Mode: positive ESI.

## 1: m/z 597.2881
strong (>30%): 126.0221 [C2H8NO3S+] 464.2832 465.2866
medium (5-30%): 81.0700 [C6H9+] 95.0855 [C7H11+] 107.0855 [C8H11+] 121.1013 133.1015 [C10H13+] 135.1167 [C10H15+] 147.1169 [C11H15+] 149.1324 [C11H17+] 161.1324 [C12H17+] 175.1482 [C13H19+] 189.1647 [C14H21+] 201.1640 [C15H21+] 208.0639 [C7H14NO4S+] 215.1795 [C16H23+] 321.2576 339.2682 [C24H35O+] 466.2844 [C22H44NO7S+ loss of C4H5NO2S] 482.2933
weak (<5%): 109.1012 [C8H13+] 119.0854 [C9H11+] 177.1276 [C12H17O+] 462.2678
What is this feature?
[M+NH4]+ of C26H45NO9S2: Taurochenodeoxycholic acid 3-sulfate, CC(CCC(=O)NCCS(=O)(=O)O)C1CCC2C3C(O)CC4CC(OS(=O)(=O)O)CCC4(C)C3CCC12C, or an isomer much like it. Likely class: Steroids and steroid derivatives. Retention time: 5.0 min.
Possible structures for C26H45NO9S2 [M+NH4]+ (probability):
0.38 Taurochenodeoxycholic acid 3-sulfate, CC(CCC(=O)NCCS(=O)(=O)O)C1CCC2C3C(O)CC4CC(OS(=O)(=O)O)CCC4(C)C3CCC12C
0.12 Taurochenodeoxycholic acid 7-sulfate, CC(CCC(=O)NCCS(=O)(=O)O)C1CCC2C3C(OS(=O)(=O)O)CC4CC(O)CCC4(C)C3CCC12C
0.09 taurodeoxycholic acid 3-sulfate, CC(CCC(=O)NCCS(=O)(=O)O)C1CCC2C3CCC4CC(OS(=O)(=O)O)CCC4(C)C3CC(O)C12C
0.41 other

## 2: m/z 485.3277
strong (>30%): 95.0855 [C7H11+] 107.0856 [C8H11+] 109.1012 [C8H13+] 119.0856 [C9H11+] 133.1013 [C10H13+] 135.1169 [C10H15+] 149.0961 [C10H13O+] 159.1168 [C12H15+] 173.1325 [C13H17+] 175.1482 [C13H19+] 185.1326 [C14H17+] 187.1483 [C14H19+] 199.1483 [C15H19+] 439.3211
medium (5-30%): 55.0547 81.0700 [C6H9+] 121.1013 145.1013 [C11H13+] 147.1170 [C11H15+] 157.1012 [C12H13+] 161.1323 [C12H17+] 171.1169 [C13H15+] 189.1641 [C14H21+] 217.1587 [C15H21O+] 233.1536 [C15H21O2+] 421.3114 [C29H41O2+ loss of CH2O2 + H2O] 467.3169 [C30H43O4+ loss of H2O] 485.3257 [C30H45O5+ (precursor)]
Annotation?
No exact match. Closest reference: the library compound, C=C(C)C1CCC2(C(=O)O)CCC3(C)C(CCC4C5(C)CCC(=O)C(C)(C)C5C(O)CC43C)C12 ([M+H]+ 471.3469), shifted by +13.9793 (+O -H2). Formula C30H44O5, [M+H]+. The formula is firmer than the structure. Retention time: 5.0 min.

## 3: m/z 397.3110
strong (>30%): 81.0700 [C6H9+] 85.0285 [C4H5O2+] 95.0855 [C7H11+] 109.1013 [C8H13+] 133.1014 [C10H13+] 145.1013 [C11H13+] 147.1169 [C11H15+] 159.1168 [C12H15+] 339.2682 [C24H35O+ loss of C3H6O] 357.2785 [C24H37O2+ loss of C3H4] 397.3112 [C27H41O2+ (precursor)]
medium (5-30%): 93.0698 [C7H9+] 97.1012 [C7H13+] 105.0700 [C8H9+] 107.0856 [C8H11+] 119.0857 [C9H11+] 121.1013 131.0857 [C10H11+] 135.1170 [C10H15+] 149.1326 [C11H17+] 161.1324 [C12H17+] 173.1324 [C13H17+] 175.1482 [C13H19+] 189.1640 [C14H21+] 195.1381 [C12H19O2+] 215.1795 [C16H23+ loss of C11H18O2] 321.2569 [C24H33+ loss of C3H8O2] 358.2819
Best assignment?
Ion formula C27H41O2+; adduct and structure open. Likely class: Steroids and steroid derivatives. Retention time: 5.0 min.

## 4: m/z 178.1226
strong (>30%): 119.0493 [C8H7O+ loss of C3H9N] 178.1226 [C11H16NO+ (precursor)]
medium (5-30%): 58.0656 [C3H8N+ loss of C8H8O] 81.0699 [C6H9+ loss of C5H7NO] 88.0215 91.0542 [C7H7+ loss of C4H9NO] 95.0855 [C7H11+ loss of C4H5NO] 121.1015
weak (<5%): 67.0550 [C5H7+ loss of C6H9NO] 93.0707 [C7H9+ loss of C4H7NO] 107.0866 [C8H11+ loss of C3H5NO] 109.1024 [C8H13+ loss of C3H3NO] 119.0870 120.0541 133.1030 135.1186 155.9767
Annotation?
Ion formula C11H16NO+; adduct and structure open. Retention time: 5.0 min.
Possible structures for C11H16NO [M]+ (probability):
0.27 (3-formylphenyl)methyl-trimethylazanium, C[N+](C)(C)Cc1cccc(C=O)c1
0.27 (2-formylphenyl)methyl-trimethylazanium, C[N+](C)(C)Cc1ccccc1C=O
0.16 trimethyl(phenacyl)azanium, C[N+](C)(C)CC(=O)c1ccccc1
0.04 (4-formylphenyl)methyl-trimethylazanium, C[N+](C)(C)Cc1ccc(C=O)cc1
0.26 other

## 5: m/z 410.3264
strong (>30%): 357.2786 [C24H37O2+ loss of 2 H2O + NH3]
medium (5-30%): 81.0700 [C6H9+] 95.0855 [C7H11+] 107.0855 [C8H11+] 109.1012 [C8H13+] 121.1012 135.1169 [C10H15+] 147.1169 [C11H15+] 149.1325 [C11H17+] 161.1324 [C12H17+] 175.1481 [C13H19+] 189.1638 [C14H21+] 195.1382 [C12H19O2+] 215.1794 [C16H23+ loss of C8H21NO4] 221.1534 [C14H21O2+ loss of C10H23NO2] 229.1947 243.2104 247.1687 321.2567 [C24H33+ loss of H11NO4] 339.2680 [C24H35O+ loss of H9NO3] 358.2818
weak (<5%): 133.1013 [C10H13+] 163.1480 [C12H19+] 181.1224 [C11H17O2+] 201.1640 [C15H21+] 261.1843 275.1999
Annotation?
Putatively Deoxycholic acid (C24H40O4, [M+NH4]+): C1(O)CCC2(C)C(CCC3C2CC(O)C2(C)C(C(C)CCC(=O)O)CCC32)C1 Ambiguous: ChenoDeoxyCholic acid (CC(CCC(=O)O)C1CCC2C3C(O)CC4CC(O)CCC4(C)C3CCC12C) fits too. Retention time: 5.0 min.

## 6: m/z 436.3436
strong (>30%): 57.0703 [C4H9+] 67.0544 [C5H7+] 69.0701 [C5H9+] 79.0544 [C6H7+] 81.0700 [C6H9+] 83.0856 [C6H11+] 88.0394 [C3H6NO2+] 93.0698 [C7H9+] 95.0855 [C7H11+] 105.0700 [C8H9+] 107.0856 [C8H11+] 109.1012 [C8H13+] 119.0857 [C9H11+] 121.1026 126.0222 131.0856 [C10H11+] 133.1013 [C10H13+] 135.1169 [C10H15+] 145.1013 [C11H13+] 147.1167 [C11H15+] 149.0960 [C10H13O+] 159.1168 [C12H15+] 161.1322 [C12H17+] 171.1192 173.1321 [C13H17+] 187.1509 312.2524 [C18H34NO3+ loss of C8H12O] 367.3024
What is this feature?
Ion formula probably C26H46NO4+. Retention time: 5.0 min.

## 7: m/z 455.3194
strong (>30%): 95.0855 [C7H11+] 107.0856 [C8H11+] 109.1012 [C8H13+] 121.1013 159.1169 [C12H15+] 285.2418 [C17H33O3+ loss of C12H10O]
medium (5-30%): 81.0700 [C6H9+] 93.0699 [C7H9+] 119.0857 [C9H11+] 123.1170 [C9H15+] 133.1013 [C10H13+] 135.1170 [C10H15+] 145.1013 [C11H13+] 147.1169 [C11H15+] 149.0961 [C10H13O+] 149.1326 [C11H17+] 155.0104 161.1325 [C12H17+] 163.1480 [C12H19+] 171.1169 [C13H15+] 173.1326 [C13H17+] 175.1483 [C13H19+] 185.1325 [C14H17+] 187.1483 [C14H19+] 189.1640 [C14H21+] 201.1642 [C15H21+] 203.1433 [C14H19O+] 415.2814
Which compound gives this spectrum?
Ion formula C29H43O4+; adduct and structure open. Retention time: 5.1 min.

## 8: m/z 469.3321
strong (>30%): 81.0700 [C6H9+] 93.0699 [C7H9+] 95.0855 [C7H11+] 105.0698 [C8H9+] 107.0855 [C8H11+] 109.1013 [C8H13+] 119.0856 [C9H11+] 121.1012 133.1013 [C10H13+] 135.1169 [C10H15+] 145.1012 [C11H13+] 147.1169 [C11H15+] 149.1325 [C11H17+] 157.1011 [C12H13+] 159.1168 [C12H15+] 161.1324 [C12H17+] 163.1480 [C12H19+] 173.1325 [C13H17+] 175.1482 [C13H19+] 177.1274 [C12H17O+] 185.1327 [C14H17+] 187.1482 [C14H19+] 189.1639 [C14H21+] 199.1483 [C15H19+] 203.1432 [C14H19O+] 203.1793 [C15H23+] 213.1638 [C16H21+] 451.3217 [C30H43O3+ loss of H2O]
Best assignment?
Ion formula C30H45O4+; adduct and structure open. Retention time: 5.1 min.

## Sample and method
Sample origin: Mus musculus
Mass spectrometer: Q-Exactive
Preparation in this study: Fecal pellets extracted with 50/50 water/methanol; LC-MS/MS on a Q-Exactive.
Treatment: room air control
Cage: 11
Medium: high-fat diet
Dose: 4 weeks
Material: feces
Time: collection 2
Genotype: LDLR knockout
Setting: On counter
Extract: 50/50 water/methanol
Latitude and longitude as deposited: 32.84 N, 117.26 W
Dataset: Mouse Fecal Metabolites
